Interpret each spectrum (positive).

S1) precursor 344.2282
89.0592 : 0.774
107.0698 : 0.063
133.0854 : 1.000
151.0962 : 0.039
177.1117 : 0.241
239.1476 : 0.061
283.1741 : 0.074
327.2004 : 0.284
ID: Best structure, with high confidence: heptaethylene glycol, OCCOCCOCCOCCOCCOCCOCCO (C14H30O8, [M+NH4]+). tR 176 s.
Possible structures for C14H30O8 [M+NH4]+ (probability): heptaethylene glycol, OCCOCCOCCOCCOCCOCCOCCO: 96% | something else: 4%
Peak formulas, by exact mass: 327.2004 C14H31O8+ loss of NH3 | 283.1741 C12H27O7+ (*OCCOCCOCCOCCOCCOCCO) | 239.1476 C10H23O6+ (*OCCOCCOCCOCCOCCO) | 177.1117 C8H17O4+ (*CCOCCOCCOCCO) | 133.0854 C6H13O3+ (*CCOCCOCCO) | 107.0698 C4H11O3+ (*OCCOCCO) | 89.0592 C4H9O2+ (*CCOCCO)

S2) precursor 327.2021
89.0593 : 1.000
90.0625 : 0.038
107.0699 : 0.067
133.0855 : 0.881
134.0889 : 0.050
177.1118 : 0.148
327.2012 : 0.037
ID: Composition C14H31O8+; not identified further. tR 177 s.
Peak formulas, by exact mass: 327.2012 C14H31O8+ (precursor) | 177.1118 C8H17O4+ | 133.0855 C6H13O3+ | 107.0699 C4H11O3+ | 89.0593 C4H9O2+

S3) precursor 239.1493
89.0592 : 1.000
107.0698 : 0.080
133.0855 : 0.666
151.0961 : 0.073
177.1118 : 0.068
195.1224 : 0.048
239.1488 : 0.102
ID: Composition C10H23O6+; not identified further. May be an in-source fragment. tR 132 s.
Peak formulas, by exact mass: 239.1488 C10H23O6+ (precursor) | 195.1224 C8H19O5+ loss of C2H4O | 177.1118 C8H17O4+ loss of C2H6O2 | 151.0961 C6H15O4+ loss of C4H8O2 | 133.0855 C6H13O3+ | 107.0698 C4H11O3+ | 89.0592 C4H9O2+

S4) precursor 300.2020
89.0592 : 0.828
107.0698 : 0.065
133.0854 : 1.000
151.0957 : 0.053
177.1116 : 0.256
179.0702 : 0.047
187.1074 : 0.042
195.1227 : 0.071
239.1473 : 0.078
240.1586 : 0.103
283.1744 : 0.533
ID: Best structure, with high confidence: Hexaethylene glycol, OCCOCCOCCOCCOCCOCCO (C12H26O7, [M+NH4]+). tR 157 s.
Possible structures for C12H26O7 [M+NH4]+ (probability): Hexaethylene glycol, OCCOCCOCCOCCOCCOCCO: 93% | something else: 7%
Peak formulas, by exact mass: 283.1744 C12H27O7+ loss of NH3 | 239.1473 C10H23O6+ (*OCCOCCOCCOCCOCCO) | 195.1227 C8H19O5+ (*OCCOCCOCCOCCO) | 151.0957 C6H15O4+ (*OCCOCCOCCO) | 133.0854 C6H13O3+ (*CCOCCOCCO) | 107.0698 C4H11O3+ (*OCCOCCO) | 89.0592 C4H9O2+ (*CCOCCO)

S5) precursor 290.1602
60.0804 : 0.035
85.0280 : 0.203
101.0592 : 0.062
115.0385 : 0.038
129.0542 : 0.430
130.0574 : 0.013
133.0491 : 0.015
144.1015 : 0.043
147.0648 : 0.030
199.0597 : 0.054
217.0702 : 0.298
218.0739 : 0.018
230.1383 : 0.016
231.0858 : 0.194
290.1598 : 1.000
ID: acylcarnitine; CAR 6:1;O2; C13H23NO6; [M+H]+. tR 123 s.
Peak formulas, by exact mass: 290.1598 C13H24NO6+ (precursor) | 231.0858 C10H15O6+ loss of C3H9N | 217.0702 C9H13O6+ loss of C4H11N | 147.0648 C6H11O4+ | 144.1015 C7H14NO2+ | 129.0542 C6H9O3+ | 115.0385 C5H7O3+ | 101.0592 C5H9O2+ | 85.0280 C4H5O2+ | 60.0804 C3H10N+

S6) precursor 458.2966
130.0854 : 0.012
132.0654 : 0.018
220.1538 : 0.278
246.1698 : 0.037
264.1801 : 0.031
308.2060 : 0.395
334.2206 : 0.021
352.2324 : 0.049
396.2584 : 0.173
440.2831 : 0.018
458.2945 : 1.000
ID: Tentative composition C20H44NO10+. tR 150 s.
Peak formulas, by exact mass: 458.2945 C20H44NO10+ (precursor) | 440.2831 C20H42NO9+ loss of H2O | 396.2584 C18H38NO8+ loss of C2H6O2 | 352.2324 C16H34NO7+ | 308.2060 C14H30NO6+ | 264.1801 C12H26NO5+ | 246.1698 C12H24NO4+ | 220.1538 C10H22NO4+ | 132.0654 C5H10NO3+

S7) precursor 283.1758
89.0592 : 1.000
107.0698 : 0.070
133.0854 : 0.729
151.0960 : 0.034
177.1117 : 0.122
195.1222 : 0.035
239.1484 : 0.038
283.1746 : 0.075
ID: C12H26O7, seen as [M+H]+. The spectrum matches Hexaethylene glycol, OCCOCCOCCOCCOCCOCCO (MSI level 2). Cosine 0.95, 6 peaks. May be an in-source fragment of S4. tR 158 s.
Peak formulas, by exact mass: 283.1746 C12H27O7+ (precursor) | 239.1484 C10H23O6+ loss of C2H4O | 195.1222 C8H19O5+ (*OCCOCCOCCOCCO) | 177.1117 C8H17O4+ (*CCOCCOCCOCCO) | 151.0960 C6H15O4+ (*OCCOCCOCCO) | 133.0854 C6H13O3+ (*CCOCCOCCO) | 89.0592 C4H9O2+ (*CCOCCO)

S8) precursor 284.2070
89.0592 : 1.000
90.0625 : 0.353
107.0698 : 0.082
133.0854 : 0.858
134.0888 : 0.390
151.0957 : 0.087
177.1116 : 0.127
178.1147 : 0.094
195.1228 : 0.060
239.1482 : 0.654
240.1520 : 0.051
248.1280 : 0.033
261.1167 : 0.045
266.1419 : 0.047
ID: Ion C12H30NO6+, likely [M+NH4]+ of C12H26O6; structure open. Likely class: Organooxygen compounds. tR 133 s.
Possible structures for C12H26O6 [M+NH4]+ (probability): 3,6,9,12,15-Pentaoxaheptadecan-1-ol, CCOCCOCCOCCOCCOCCO: 51% | something else: 49%
Peak formulas, by exact mass: 239.1482 C10H23O6+ loss of C2H7N | 195.1228 C8H19O5+ loss of C4H11NO | 151.0957 C6H15O4+ | 133.0854 C6H13O3+ | 107.0698 C4H11O3+ | 89.0592 C4H9O2+

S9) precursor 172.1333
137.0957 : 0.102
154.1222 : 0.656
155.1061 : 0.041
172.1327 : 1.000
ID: Level 2: gabapentin | C9H17NO2 | [M+H]+ | C1CCC(CN)(CC(=O)O)CC1. tR 146 s.
Peak formulas, by exact mass: 172.1327 C9H18NO2+ (precursor) | 155.1061 C9H15O2+ loss of NH3 | 154.1222 C9H16NO+ loss of H2O | 137.0957 C9H13O+ loss of H2O + NH3

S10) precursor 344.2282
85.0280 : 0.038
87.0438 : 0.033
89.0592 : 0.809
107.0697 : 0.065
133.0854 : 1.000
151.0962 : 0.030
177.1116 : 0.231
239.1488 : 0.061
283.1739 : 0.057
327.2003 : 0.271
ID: Best structure, with high confidence: heptaethylene glycol, OCCOCCOCCOCCOCCOCCOCCO (C14H30O8, [M+NH4]+). tR 155 s.
Possible structures for C14H30O8 [M+NH4]+ (probability): heptaethylene glycol, OCCOCCOCCOCCOCCOCCOCCO: 95% | something else: 5%
Peak formulas, by exact mass: 327.2003 C14H31O8+ loss of NH3 | 283.1739 C12H27O7+ (*OCCOCCOCCOCCOCCOCCO) | 239.1488 C10H23O6+ (*OCCOCCOCCOCCOCCO) | 177.1116 C8H17O4+ (*CCOCCOCCOCCO) | 133.0854 C6H13O3+ (*CCOCCOCCO) | 107.0697 C4H11O3+ (*OCCOCCO) | 89.0592 C4H9O2+ (*CCOCCO)

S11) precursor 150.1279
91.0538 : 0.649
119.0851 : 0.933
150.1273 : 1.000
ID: Composition C10H16N+; not identified further. tR 173 s.
Peak formulas, by exact mass: 150.1273 C10H16N+ (precursor) | 119.0851 C9H11+ loss of CH5N | 91.0538 C7H7+ loss of C3H9N

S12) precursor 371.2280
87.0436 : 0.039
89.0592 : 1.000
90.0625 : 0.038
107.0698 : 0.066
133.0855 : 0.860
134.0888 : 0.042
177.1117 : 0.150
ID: Composition C16H35O9+; not identified further. tR 173 s.
Peak formulas, by exact mass: 177.1117 C8H17O4+ | 133.0855 C6H13O3+ | 107.0698 C4H11O3+ | 89.0592 C4H9O2+

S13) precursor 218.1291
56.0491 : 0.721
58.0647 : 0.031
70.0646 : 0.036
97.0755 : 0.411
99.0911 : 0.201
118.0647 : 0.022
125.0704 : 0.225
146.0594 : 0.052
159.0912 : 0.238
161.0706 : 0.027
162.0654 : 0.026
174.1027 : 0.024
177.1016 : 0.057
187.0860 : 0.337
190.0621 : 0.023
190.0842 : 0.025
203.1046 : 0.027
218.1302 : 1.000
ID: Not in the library, but it fragments like Isopyrin (Cc1c(NC(C)C)c(=O)n(-c2ccccc2)n1C) offset by -28.0313 = -C2H4. Likely C12H15N3O, observed as [M+H]+. The link is tentative. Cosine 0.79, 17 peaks. tR 128 s.
Peak formulas, by exact mass: 218.1302 C12H16N3O+ (precursor) | 187.0860 C11H11N2O+ loss of CH5N | 177.1016 C10H13N2O+ loss of C2H3N | 161.0706 C9H9N2O+ loss of C3H7N | 159.0912 C10H11N2+ loss of C2H5NO | 146.0594 C9H8NO+ loss of C3H8N2 | 125.0704 C6H9N2O+ loss of C6H7N | 118.0647 C8H8N+ | 99.0911 C5H11N2+ | 97.0755 C5H9N2+ | 70.0646 C4H8N+ | 58.0647 C3H8N+ | 56.0491 C3H6N+

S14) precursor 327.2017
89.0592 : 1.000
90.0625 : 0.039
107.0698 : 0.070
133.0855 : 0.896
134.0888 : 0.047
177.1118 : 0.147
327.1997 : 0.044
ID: Composition C14H31O8+; not identified further. tR 154 s.
Peak formulas, by exact mass: 327.1997 C14H31O8+ (precursor) | 177.1118 C8H17O4+ | 133.0855 C6H13O3+ | 107.0698 C4H11O3+ | 89.0592 C4H9O2+

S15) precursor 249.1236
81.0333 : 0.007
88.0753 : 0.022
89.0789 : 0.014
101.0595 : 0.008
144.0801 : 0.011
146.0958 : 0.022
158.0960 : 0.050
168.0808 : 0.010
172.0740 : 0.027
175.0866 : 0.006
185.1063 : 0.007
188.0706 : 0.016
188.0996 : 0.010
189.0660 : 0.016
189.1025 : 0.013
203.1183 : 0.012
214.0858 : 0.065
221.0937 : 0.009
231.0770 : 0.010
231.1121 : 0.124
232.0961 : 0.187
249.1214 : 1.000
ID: Ion C13H17N2O3+, likely [M+H]+ of C13H16N2O3; structure open. tR 145 s.
Possible structures for C13H16N2O3 [M+H]+ (probability): 2-amino-3-[2-(2-hydroxyethyl)-1H-indol-3-yl]propanoic acid, NC(Cc1c(CCO)[nH]c2ccccc12)C(=O)O: 19% | NC(CC12OCCC1Nc1ccccc12)C(=O)O: 3% | NC(CC12CCOC1Nc1ccccc12)C(=O)O: 3% | something else: 75%
Peak formulas, by exact mass: 249.1214 C13H17N2O3+ (precursor) | 232.0961 C13H14NO3+ loss of NH3 | 231.1121 C13H15N2O2+ loss of H2O | 214.0858 C13H12NO2+ loss of H2O + NH3 | 189.1025 C11H13N2O+ loss of C2H4O2 | 189.0660 C10H9N2O2+ loss of C3H8O | 188.0706 C11H10NO2+ loss of C2H7NO | 168.0808 C12H10N+ loss of CH7NO3 | 158.0960 C11H12N+ loss of C2H5NO3 | 146.0958 C10H12N+ | 144.0801 C10H10N+ | 101.0595 C5H9O2+ | 88.0753 C4H10NO+

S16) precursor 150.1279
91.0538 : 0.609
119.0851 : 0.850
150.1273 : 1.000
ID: Composition C10H16N+; not identified further. Likely class: Benzene and substituted derivatives. tR 185 s.
Peak formulas, by exact mass: 150.1273 C10H16N+ (precursor) | 119.0851 C9H11+ loss of CH5N | 91.0538 C7H7+ loss of C3H9N

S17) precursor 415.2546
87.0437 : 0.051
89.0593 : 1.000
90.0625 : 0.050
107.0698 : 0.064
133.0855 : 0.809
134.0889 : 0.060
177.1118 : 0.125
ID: Formula C18H38O10, ion [M+H]+. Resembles Nonaethylene glycol (OCCOCCOCCOCCOCCOCCOCCOCCOCCO) but not peak for peak; possibly an isomer. tR 186 s.
Peak formulas, by exact mass: 177.1118 C8H17O4+ | 133.0855 C6H13O3+ | 107.0698 C4H11O3+ | 89.0593 C4H9O2+ | 87.0437 C4H7O2+

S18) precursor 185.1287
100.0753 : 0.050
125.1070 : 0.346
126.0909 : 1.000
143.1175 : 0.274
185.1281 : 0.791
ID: Composition C9H17N2O2+; not identified further. tR 115 s.
Peak formulas, by exact mass: 185.1281 C9H17N2O2+ (precursor) | 143.1175 C7H15N2O+ loss of C2H2O | 126.0909 C7H12NO+ loss of C2H5NO | 125.1070 C7H13N2+ loss of C2H4O2 | 100.0753 C5H10NO+ loss of C4H7NO

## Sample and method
Source given for the study: environmental samples
Acquired on: LTQ Orbitrap Elite
Sample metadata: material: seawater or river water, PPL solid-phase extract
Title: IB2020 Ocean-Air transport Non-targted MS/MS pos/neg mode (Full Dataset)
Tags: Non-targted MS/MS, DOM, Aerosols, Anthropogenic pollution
